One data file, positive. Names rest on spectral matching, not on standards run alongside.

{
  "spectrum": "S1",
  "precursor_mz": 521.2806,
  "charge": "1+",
  "peaks": [[86.096, 1000, "C5H12N+"], [261.145, 905, "C11H21N2O5+"], [148.061, 178, "C5H10NO4+"], [262.147, 103], [69.070, 101, "C5H9+"], [87.099, 72], [84.044, 38], [130.050, 30], [136.077, 21]]
}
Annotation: Ion formula C22H41N4O10+; adduct and structure open. Likely class: Carboxylic acids and derivatives. (p = 0.91). Observed at 153 s.

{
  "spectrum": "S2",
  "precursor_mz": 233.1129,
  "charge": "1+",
  "peaks": [[72.081, 1000, "C4H10N+"], [74.023, 597, "C2H4NO2+"], [118.086, 424, "C5H12NO2+"], [141.102, 388, "C7H13N2O+"], [55.054, 305, "C4H7+"], [187.107, 238, "C8H15N2O3+"], [70.029, 227, "C3H4NO+"], [70.065, 176, "C4H8N+"], [84.081, 169, "C5H10N+"], [56.051, 145], [91.055, 138, "C7H7+"], [88.038, 137], [86.096, 131, "C5H12N+"], [46.028, 122], [110.072, 118], [73.085, 115], [152.070, 115], [115.049, 97], [84.045, 86, "C4H6NO+"], [119.090, 86], [129.105, 78], [170.082, 78, "C8H12NO3+"], [115.085, 67], [109.036, 65], [124.042, 61], [137.080, 61, "C5H13O4+"], [69.069, 58, "C5H9+"], [82.053, 58], [136.091, 58], [98.059, 52], [130.105, 52], [73.030, 51], [134.019, 48], [179.097, 48], [120.066, 45, "C4H10NO3+"], [128.070, 45, "C6H10NO2+"]]
}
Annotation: Ion C9H17N2O5+, likely [M+H]+ of C9H16N2O5; structure open. (p = 0.94). Observed at 144 s.

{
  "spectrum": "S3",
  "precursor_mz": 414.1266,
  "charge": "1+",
  "peaks": [[141.103, 1000, "C7H13N2O+"], [169.097, 523, "C8H13N2O2+"], [148.060, 435, "C5H10NO4+"], [72.080, 360, "C4H10N+"], [187.107, 314, "C8H15N2O3+"], [159.114, 306, "C7H15N2O2+"], [70.064, 277, "C4H8N+"], [84.044, 242, "C4H6NO+"], [70.028, 195, "C3H4NO+"], [239.079, 181, "C7H16N2O5P+"], [102.055, 164, "C4H8NO2+"], [247.130, 147, "C10H19N2O5+"], [316.150, 139, "C13H22N3O6+"], [215.138, 89], [82.065, 85, "C5H8N+"], [130.051, 77, "C5H8NO3+"], [110.071, 67, "C5H8N3+"], [170.100, 61], [142.106, 60], [112.077, 54], [73.083, 46], [286.150, 46], [96.081, 45, "C6H10N+"], [225.129, 43], [241.082, 43], [188.110, 37], [84.079, 36], [60.045, 31], [252.137, 31], [94.065, 30], [217.080, 29], [149.064, 27], [280.130, 27], [74.060, 27], [267.077, 26], [317.159, 25]]
}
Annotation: Ion C13H25N3O10P+, likely [M+H]+ of C13H24N3O10P; structure open. Likely class: Polypeptides. (p = 0.96). Observed at 140 s.
Chance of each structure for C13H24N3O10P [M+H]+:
- 22% CC(C)C(NC(=O)C(N)COP(=O)(O)O)C(=O)NC(CCC(=O)O)C(=O)O (in silico)
- 78% other

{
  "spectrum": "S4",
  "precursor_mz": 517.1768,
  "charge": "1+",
  "peaks": [[84.044, 1000, "C4H6NO+"], [259.093, 700, "C10H15N2O6+"], [241.082, 392, "C10H13N2O5+"], [130.050, 231, "C5H8NO3+"], [148.061, 186, "C5H10NO4+"], [102.055, 109, "C4H8NO2+"], [260.096, 85], [213.087, 77, "C9H13N2O4+"], [85.048, 67], [167.080, 42], [195.077, 34], [56.048, 34], [223.070, 31], [70.064, 29], [242.084, 26], [84.081, 26], [208.028, 21]]
}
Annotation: Ion formula C20H29N4O12+; adduct and structure open. Likely class: Carboxylic acids and derivatives. (p = 0.92). Observed at 134 s.

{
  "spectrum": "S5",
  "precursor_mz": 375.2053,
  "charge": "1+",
  "peaks": [[129.102, 1000, "C6H13N2O+"], [84.080, 502, "C5H10N+"], [104.053, 108, "C4H10NS+"], [116.071, 107, "C5H10NO2+"], [84.044, 96, "C4H6NO+"], [56.049, 92, "C3H6N+"], [70.064, 65, "C4H8N+"], [130.106, 65], [86.096, 58, "C5H12N+"], [260.144, 39], [72.080, 30], [147.077, 30], [85.083, 28], [74.059, 27], [61.010, 22], [215.121, 22], [117.038, 21], [87.100, 21], [102.055, 20], [244.167, 20]]
}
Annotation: Ion C16H31N4O4S+, likely [M+H]+ of C16H30N4O4S; structure open. (p = 0.96). Observed at 211 s.
Chance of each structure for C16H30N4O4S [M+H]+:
- 47% Met-Lys-Pro, CSCCC(N)C(=O)NC(CCCCN)C(=O)N1CCCC1C(=O)O
- 4% Lys-Met-Pro, CSCCC(NC(=O)C(N)CCCCN)C(=O)N1CCCC1C(=O)O
- 49% other

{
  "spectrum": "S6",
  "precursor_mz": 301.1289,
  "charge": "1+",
  "peaks": [[110.071, 1000, "C5H8N3+"], [301.130, 295, "precursor"], [228.113, 198, "C13H14N3O+"], [82.052, 194], [83.060, 188, "C4H7N2+"], [166.061, 178, "C7H8N3O2+"], [136.075, 160, "C8H10NO+"], [91.054, 137, "C7H7+"], [273.134, 127, "C14H17N4O2+"], [81.044, 117, "C4H5N2+"], [93.046, 112, "C5H5N2+"], [86.096, 68, "C5H12N+"], [107.050, 63, "C7H7O+"], [143.119, 63], [119.049, 62, "C8H7O+"], [95.060, 41, "C5H7N2+"], [111.075, 36], [69.046, 34], [133.062, 32], [274.137, 31], [138.066, 30], [146.060, 30], [284.100, 30], [84.080, 30], [177.077, 27], [167.063, 27], [256.110, 26], [129.102, 24], [229.117, 24], [55.018, 24], [55.040, 22], [72.079, 22], [105.045, 21], [136.049, 21], [111.067, 20]]
}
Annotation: Ion C15H17N4O3+, likely [M+H]+ of C15H16N4O3; structure open. Likely class: Carboxylic acids and derivatives. (p = 0.91). Observed at 167 s.
Chance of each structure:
- 19% O=C1NC(Cc2cnc[nH]2)C(=O)NC1Cc1ccc(O)cc1 as [M+H]+ (in silico)
- 5% YH dipeptide, NC(Cc1ccc(O)cc1)C(=O)NC(Cc1cnc[nH]1)C(=O)O as [M+H-H2O]+
- 76% other

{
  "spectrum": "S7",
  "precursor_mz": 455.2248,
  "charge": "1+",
  "peaks": [[156.077, 1000, "C6H10N3O2+"], [110.071, 781, "C5H8N3+"], [86.096, 490, "C5H12N+"], [455.226, 128, "precursor"], [84.043, 96], [269.162, 83, "C12H21N4O3+"], [95.061, 81, "C5H7N2+"], [83.060, 78, "C4H7N2+"], [157.080, 70], [69.069, 63, "C5H9+"], [159.075, 50], [437.214, 47, "C19H29N6O6+"], [111.055, 39], [187.070, 39], [194.093, 34], [84.080, 33], [143.119, 33], [203.101, 30], [183.134, 28], [112.049, 27], [57.053, 26], [85.048, 25], [130.055, 25], [158.083, 25], [84.054, 25], [89.050, 24], [127.086, 24], [306.076, 24], [178.137, 22], [85.028, 22], [153.103, 22], [208.072, 22], [380.056, 22], [70.068, 21], [195.074, 21], [68.052, 21]]
}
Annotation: Ion C19H31N6O7+, likely [M+H]+ of C19H30N6O7; structure open. Likely class: Polypeptides. (p = 0.95). Observed at 201 s.
Chance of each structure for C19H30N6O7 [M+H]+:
- 12% CCC(C)C(NC(=O)CNC(=O)C(N)CCC(=O)O)C(=O)NC(Cc1cnc[nH]1)C(=O)O (in silico)
- 4% CC(C)CC(NC(=O)CNC(=O)C(N)CCC(=O)O)C(=O)NC(Cc1cnc[nH]1)C(=O)O (in silico)
- 84% other

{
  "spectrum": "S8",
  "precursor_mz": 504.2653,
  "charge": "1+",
  "peaks": [[86.096, 1000, "C5H12N+"], [260.197, 658, "C12H26N3O3+"], [84.044, 604, "C4H6NO+"], [84.080, 569, "C5H10N+"], [147.113, 410, "C6H15N2O2+"], [504.267, 395, "precursor"], [102.055, 296, "C4H8NO2+"], [245.077, 288, "C9H13N2O6+"], [129.103, 220, "C6H13N2O+"], [130.087, 197, "C6H12NO2+"], [486.256, 118, "C21H36N5O8+"], [181.062, 102], [70.064, 89], [88.044, 84], [136.040, 81, "C7H6NO2+"], [101.073, 75], [141.066, 69, "C6H9N2O2+"], [217.085, 66], [261.201, 66], [69.069, 61, "C5H9+"], [85.048, 60], [215.102, 55, "C9H15N2O4+"], [246.084, 53, "C7H12N5O5+"], [111.028, 51], [89.044, 51], [85.085, 50], [87.099, 47], [375.229, 47], [57.034, 46, "C3H5O+"], [70.028, 45], [228.130, 45, "C5H18N5O5+"], [242.188, 45], [112.077, 44], [88.038, 43], [259.094, 43, "C10H15N2O6+"], [405.224, 43, "C18H33N2O8+"]]
}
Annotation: Ion C21H38N5O9+, likely [M+H]+ of C21H37N5O9; structure open. Likely class: Polypeptides. (p = 0.98). Observed at 183 s.
Chance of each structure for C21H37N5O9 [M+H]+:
- 15% CCC(C)C(NC(=O)C(CC(=O)O)NC(=O)C(N)CCC(=O)O)C(=O)NC(CCCCN)C(=O)O (in silico)
- 85% other

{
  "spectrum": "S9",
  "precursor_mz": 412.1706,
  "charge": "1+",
  "peaks": [[182.081, 1000, "C9H12NO3+"], [136.076, 834, "C8H10NO+"], [165.055, 580, "C9H9O3+"], [123.044, 395, "C7H7O2+"], [119.049, 380, "C8H7O+"], [91.055, 194, "C7H7+"], [95.050, 140, "C6H7O+"], [183.085, 127], [147.044, 69, "C9H7O2+"], [137.080, 65], [166.057, 63], [84.043, 44], [103.054, 40], [118.066, 37], [84.080, 30], [124.049, 29], [120.066, 29], [231.097, 27], [107.051, 26], [137.060, 26], [96.053, 23], [141.102, 22], [120.054, 21], [92.057, 21], [110.071, 21]]
}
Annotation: Ion C18H26N3O8+, likely [M+H]+ of C18H25N3O8; structure open. (p = 0.94). Observed at 129 s.

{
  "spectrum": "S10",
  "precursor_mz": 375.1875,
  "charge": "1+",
  "peaks": [[86.096, 1000, "C5H12N+"], [215.138, 794], [133.061, 728, "C4H9N2O3+"], [84.044, 573, "C4H6NO+"], [197.128, 453, "C10H17N2O2+"], [84.080, 415, "C5H10N+"], [72.080, 244, "C4H10N+"], [129.065, 146, "C5H9N2O2+"], [56.048, 143], [87.054, 123], [117.102, 122, "C5H13N2O+"], [201.123, 114, "C9H17N2O3+"], [130.051, 105, "C5H8NO3+"], [74.022, 104], [147.113, 96, "C6H15N2O2+"], [152.058, 90], [69.069, 89], [102.056, 77, "C4H8NO2+"], [147.078, 73], [74.059, 67, "C3H8NO+"], [243.144, 67, "C10H19N4O3+"], [129.103, 63, "C6H13N2O+"], [101.072, 62, "C4H9N2O+"], [259.094, 60, "C10H15N2O6+"], [148.063, 59], [88.038, 51], [246.144, 51, "C10H20N3O4+"], [231.092, 50], [225.129, 49], [58.067, 46], [198.135, 46], [216.142, 44], [262.101, 44], [70.029, 40, "C3H4NO+"], [181.100, 40], [120.067, 40]]
}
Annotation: Ion C15H27N4O7+, likely [M+H]+ of C15H26N4O7; structure open. (p = 0.93). Observed at 150 s.

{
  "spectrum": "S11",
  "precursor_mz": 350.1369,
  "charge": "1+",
  "peaks": [[127.086, 1000, "C6H11N2O+"], [175.091, 706, "C7H15N2OS+"], [86.096, 545, "C5H12N+"], [104.053, 488, "C4H10NS+"], [56.049, 382, "C3H6N+"], [61.010, 365], [148.061, 323, "C5H10NO4+"], [130.051, 263, "C5H8NO3+"], [84.044, 254, "C4H6NO+"], [82.065, 240, "C5H8N+"], [87.100, 234], [70.065, 193, "C4H8N+"], [129.103, 179, "C6H13N2O+"], [203.086, 159, "C8H15N2O2S+"], [128.090, 153], [217.083, 153], [84.080, 106, "C5H10N+"], [74.059, 101, "C3H8NO+"], [176.095, 99], [102.056, 85, "C4H8NO2+"], [231.095, 77], [70.076, 71], [281.145, 68], [150.052, 65], [216.148, 64], [337.148, 64], [53.038, 63, "C4H5+"], [80.048, 63], [195.995, 61], [69.070, 58, "C5H9+"], [110.071, 56, "C5H8N3+"], [134.102, 56], [195.061, 56, "C5H11N2O6+"], [93.044, 55, "C5H5N2+"], [87.061, 54], [218.068, 54]]
}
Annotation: Ion C13H24N3O6S+, likely [M+H]+ of C13H23N3O6S; structure open. (p = 0.96). Observed at 179 s.
Chance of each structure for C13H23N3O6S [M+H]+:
- 44% Ala-Met-Glu, CSCCC(NC(=O)C(C)N)C(=O)NC(CCC(=O)O)C(=O)O
- 56% other

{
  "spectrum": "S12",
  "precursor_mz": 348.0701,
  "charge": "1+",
  "peaks": [[136.062, 1000, "C5H6N5+"], [86.096, 334], [119.035, 103, "C5H3N4+"], [131.118, 85], [85.029, 82, "C4H5O2+"], [84.044, 81], [164.995, 78, "C4H6O5P+"], [187.144, 58], [137.065, 48], [147.076, 48], [98.984, 43, "H4O4P+"], [234.108, 39], [216.099, 35], [217.083, 35], [101.071, 26], [57.033, 26], [72.081, 24], [130.049, 23]]
}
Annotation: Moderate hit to 3'-AMP, Nc1ncnc2c1ncn2C1OC(CO)C(OP(=O)(O)O)C1O; C10H14N5O7P as [M+H]+. The formula is firmer than the structure. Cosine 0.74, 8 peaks. Observed at 164 s.

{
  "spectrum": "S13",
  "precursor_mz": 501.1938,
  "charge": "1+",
  "peaks": [[84.044, 1000, "C4H6NO+"], [101.071, 404, "C4H9N2O+"], [244.093, 192, "C9H14N3O5+"], [133.060, 177, "C4H9N2O3+"], [241.082, 147, "C10H13N2O5+"], [227.068, 91, "C10H7N6O+"], [243.109, 90, "C9H15N4O4+"], [369.141, 74, "C15H21N4O7+"], [74.005, 54], [245.094, 51], [102.055, 47, "C4H8NO2+"], [258.109, 47, "C10H16N3O5+"], [85.048, 44], [116.035, 43, "C4H6NO3+"], [70.064, 40], [196.108, 40], [269.105, 37], [199.070, 34], [102.074, 30], [261.120, 29], [56.048, 29], [129.067, 27], [215.113, 26], [209.056, 25], [88.038, 24], [243.124, 24], [85.040, 24], [226.085, 22], [198.087, 22], [46.028, 21], [259.092, 21], [352.114, 21], [167.080, 21], [242.116, 21], [370.141, 21]]
}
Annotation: Ion C19H29N6O10+, likely [M+H]+ of C19H28N6O10; structure open. Likely class: Polypeptides. (p = 0.97). Observed at 136 s.
Chance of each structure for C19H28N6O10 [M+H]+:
- 22% NC(=O)CCC(NC(=O)C(CCC(=O)O)NC(=O)C1CCC(=O)N1)C(=O)NC(CC(N)=O)C(=O)O (in silico)
- 78% other

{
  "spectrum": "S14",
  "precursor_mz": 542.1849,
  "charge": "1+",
  "peaks": [[84.044, 1000, "C4H6NO+"], [147.076, 771, "C5H11N2O3+"], [258.109, 589, "C10H16N3O5+"], [130.050, 564, "C5H8NO3+"], [72.080, 453, "C4H10N+"], [141.103, 442, "C7H13N2O+"], [102.055, 372, "C4H8NO2+"], [169.097, 344, "C8H13N2O2+"], [276.119, 301, "C10H18N3O6+"], [298.141, 291], [444.210, 278, "C18H30N5O8+"], [96.080, 252, "C6H10N+"], [252.135, 240], [129.065, 212, "C5H9N2O2+"], [86.096, 177, "C5H12N+"], [153.066, 175, "C7H9N2O2+"], [241.079, 161], [283.126, 157], [445.209, 157], [223.071, 149, "C10H11N2O4+"], [280.130, 145], [159.116, 131, "C12H15+"], [426.200, 126, "C16H33N3O8P+"], [60.043, 120], [101.071, 111, "C4H9N2O+"], [113.107, 109, "C6H13N2+"], [112.076, 99, "C6H10NO+"], [396.117, 97], [267.076, 95, "C15H11N2O3+"], [82.065, 92, "C5H8N+"], [72.093, 91], [55.055, 85, "C4H7+"], [115.086, 84, "C5H11N2O+"], [262.147, 84], [152.057, 77, "C5H6N5O+"], [70.029, 76, "C3H4NO+"]]
}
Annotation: Ion C18H33N5O12P+, likely [M+H]+ of C18H32N5O12P; structure open. Likely class: Polypeptides. (p = 0.95). Observed at 156 s.

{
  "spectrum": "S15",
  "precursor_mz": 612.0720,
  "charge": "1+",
  "peaks": [[112.051, 1000, "C4H6N3O+"], [306.048, 275], [162.067, 260, "C8H8N3O+"], [386.014, 234], [288.038, 216], [612.072, 104, "precursor"], [178.061, 101, "C8H8N3O2+"], [176.994, 58], [190.062, 51], [113.036, 50, "C2H10O3P+"], [227.067, 49, "C9H11N2O5+"], [147.055, 40], [95.025, 37], [113.054, 35], [136.063, 35], [500.045, 28], [79.028, 28], [368.004, 28], [226.083, 27], [594.061, 27], [163.071, 27], [307.053, 26], [97.029, 24], [148.051, 24], [179.065, 24], [96.008, 23], [69.034, 23], [387.017, 22], [86.096, 22], [85.028, 22], [208.072, 21], [98.987, 20], [172.050, 20], [94.041, 20]]
}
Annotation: Ion C18H24N5O15P2+, likely [M+H]+ of C18H23N5O15P2; structure open. Likely class: Pyrimidine nucleotides. (p = 0.95). Observed at 162 s.
Chance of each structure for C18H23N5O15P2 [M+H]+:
- 11% Nc1ccn(C2OC3COP(=O)(O)OC4C(COP(=O)(O)OC3C2O)OC(n2ccc(=O)[nH]c2=O)C4O)c(=O)n1
- 6% Nc1ccn(C2OC(COP(=O)(O)OC3C(CO)OC(n4ccc(=O)[nH]c4=O)C3O)C3OP(=O)(O)OC32)c(=O)n1 (in silico)
- 83% other

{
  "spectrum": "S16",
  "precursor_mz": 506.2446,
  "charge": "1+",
  "peaks": [[143.118, 1000, "C7H15N2O+"], [72.081, 820, "C4H10N+"], [171.113, 808, "C8H15N2O2+"], [120.066, 334, "C4H10NO3+"], [84.044, 330], [102.056, 318, "C4H8NO2+"], [217.081, 261, "C8H13N2O5+"], [189.087, 205, "C7H13N2O4+"], [207.099, 183], [126.055, 163, "C6H8NO2+"], [282.108, 148, "C12H16N3O5+"], [300.156, 142, "C13H22N3O5+"], [336.141, 118, "C12H22N3O8+"], [74.060, 112, "C3H8NO+"], [171.078, 109], [318.131, 98, "C12H20N3O7+"], [300.117, 80], [199.074, 69], [218.086, 67], [229.117, 57], [84.081, 55, "C5H10N+"], [55.053, 53, "C4H7+"], [144.120, 53], [506.251, 50, "precursor"], [98.061, 49], [86.096, 47, "C5H12N+"], [154.067, 46], [316.148, 46], [172.114, 43], [387.191, 39], [100.077, 39], [110.072, 38], [73.086, 36], [82.035, 36], [130.049, 35], [344.148, 34]]
}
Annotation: Ion C20H36N5O10+, likely [M+H]+ of C20H35N5O10; structure open. Likely class: Carboxylic acids and derivatives. (p = 0.99). Observed at 209 s.
Chance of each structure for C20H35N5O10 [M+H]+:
- 14% CC(N)C(=O)NC(C(=O)NC(CCC(=O)O)C(=O)NC(CO)C(=O)NC(C(=O)O)C(C)O)C(C)C (in silico)
- 86% other

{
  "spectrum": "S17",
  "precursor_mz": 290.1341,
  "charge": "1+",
  "peaks": [[72.080, 1000, "C4H10N+"], [84.044, 418, "C4H6NO+"], [74.059, 345, "C3H8NO+"], [70.029, 265, "C3H4NO+"], [217.083, 262, "C8H13N2O5+"], [88.039, 231, "C3H6NO2+"], [102.055, 230, "C4H8NO2+"], [56.049, 181, "C3H6N+"], [55.054, 145, "C4H7+"], [87.055, 131, "C3H7N2O+"], [189.088, 122, "C7H13N2O4+"], [129.104, 108], [171.076, 104, "C7H11N2O3+"], [173.055, 102, "C6H9N2O4+"], [84.081, 102, "C5H10N+"], [127.050, 96, "C5H7N2O2+"], [175.108, 92, "C7H15N2O3+"], [118.086, 92, "C5H12NO2+"], [145.060, 88, "C5H9N2O3+"], [74.024, 86, "C2H4NO2+"], [70.065, 83, "C4H8N+"], [145.099, 78], [86.096, 74, "C5H12N+"], [187.110, 62], [110.071, 60, "C5H8N3+"], [218.086, 57], [57.057, 51], [129.066, 49, "C5H9N2O2+"], [73.083, 48], [126.054, 47], [99.008, 46, "C4H3O3+"], [133.060, 46, "C4H9N2O3+"], [101.071, 42, "C4H9N2O+"], [68.049, 40, "C4H6N+"], [142.086, 37], [226.119, 34]]
}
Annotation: Ion C11H20N3O6+, likely [M+H]+ of C11H19N3O6; structure open. (p = 0.99). Observed at 180 s.

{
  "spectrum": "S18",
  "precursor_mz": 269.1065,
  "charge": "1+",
  "peaks": [[110.071, 1000, "C5H8N3+"], [221.104, 499, "C10H13N4O2+"], [269.107, 491, "precursor"], [93.045, 310, "C5H5N2+"], [193.109, 272, "C9H13N4O+"], [82.052, 243], [148.088, 233], [166.062, 225, "C7H8N3O2+"], [81.044, 180, "C4H5N2+"], [95.060, 154, "C5H7N2+"], [83.060, 150, "C4H7N2+"], [165.076, 145], [196.092, 110], [120.055, 106, "C6H6N3+"], [203.092, 81, "C10H11N4O+"], [176.082, 78, "C9H10N3O+"], [121.041, 73], [61.010, 70, "C2H5S+"], [138.068, 68], [252.082, 67], [241.109, 65], [70.064, 60, "C4H8N+"], [113.070, 60], [56.048, 58], [68.048, 53], [148.051, 53, "C7H6N3O+"], [252.152, 52], [222.113, 51], [74.060, 42, "C3H8NO+"], [94.064, 42], [94.049, 40], [85.028, 39], [84.068, 38], [104.054, 35], [66.033, 34], [80.022, 34]]
}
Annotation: Ion C11H17N4O2S+, likely [M+H]+ of C11H16N4O2S; structure open. Likely class: Carboxylic acids and derivatives. (p = 0.94). Observed at 135 s.
Chance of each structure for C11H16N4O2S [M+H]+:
- 17% CSCCC1NC(=O)C(Cc2cnc[nH]2)NC1=O (in silico)
- 83% other

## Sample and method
Species: Pseudomonas aeruginosa
Mass spectrometer: timsTOF Pro
Study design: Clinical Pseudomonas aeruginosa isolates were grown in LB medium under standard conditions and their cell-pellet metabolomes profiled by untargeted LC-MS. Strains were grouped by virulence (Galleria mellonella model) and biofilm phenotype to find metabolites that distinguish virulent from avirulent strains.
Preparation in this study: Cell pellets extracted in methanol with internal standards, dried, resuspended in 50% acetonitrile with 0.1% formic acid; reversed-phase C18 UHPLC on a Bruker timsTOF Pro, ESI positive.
Sample: material: bacterial cell pellet; time: grown to OD600 about 2; method: reversed-phase C18 LC-MS, ESI positive, timsTOF Pro; strain: isolate ESP088; extract: methanol; medium: LB medium
Study: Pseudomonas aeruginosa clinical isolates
